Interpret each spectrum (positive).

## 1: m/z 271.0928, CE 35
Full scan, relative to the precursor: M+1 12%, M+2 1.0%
- 139.0503 100 C6H7N2O2+
- 140.0536 6
- 140.0344 6
- 133.0497 5 C5H9O4+
- 122.0237 5 C6H4NO2+
- 57.0335 4 C3H5O+
ID: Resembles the [M+H]+ spectrum of 5-Methyluridine (Cc1cn(C2OC(CO)C(O)C2O)c(=O)[nH]c1=O, m/z 259.0925); the precursor differs by +C. That gives C11H14N2O6 ([M+H]+). The formula is firmer than the structure. Elutes at 128 s.

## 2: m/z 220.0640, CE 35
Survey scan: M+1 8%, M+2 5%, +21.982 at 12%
- 88.0394 100 C3H6NO2+
- 130.0499 94 C5H8NO3+ (loss of C3H6OS)
- 84.0444 23 C4H6NO+
- 112.0394 6 C5H6NO2+
- 131.0532 6
- 89.0427 4
ID: Likely formula C8H13NO4S ([M+H]+, ion C8H14NO4S+). Class: Carboxylic acids and derivatives. Elutes at 131 s.
Ranked candidates for C8H13NO4S [M+H]+: N-acetylalliin, C=CCS(=O)CC(NC(C)=O)C(=O)O, p=13%; other, p=87%

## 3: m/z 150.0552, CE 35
- 110.0601 100
- 95.0128 25 C5H3O2+ (loss of C3H5N)
- 69.0699 20
- 45.0335 13 C2H5O+
- 124.0395 11 C6H6NO2+ (loss of C2H2)
- 124.0757 8
- 110.0350 8
- 134.0965 7
- 89.0598 6
- 133.0683 6
- 134.0602 5
- 106.0653 4 C7H8N+ (loss of CO2)
ID: Composition C8H8NO2+; not identified further. Elutes at 195 s.

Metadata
Mass spectrometer: Thermo Orbitrap Exploris 480
Preparation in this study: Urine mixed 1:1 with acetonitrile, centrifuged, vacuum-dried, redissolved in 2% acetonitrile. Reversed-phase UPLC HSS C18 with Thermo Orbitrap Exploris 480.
Run type: pooled QC
This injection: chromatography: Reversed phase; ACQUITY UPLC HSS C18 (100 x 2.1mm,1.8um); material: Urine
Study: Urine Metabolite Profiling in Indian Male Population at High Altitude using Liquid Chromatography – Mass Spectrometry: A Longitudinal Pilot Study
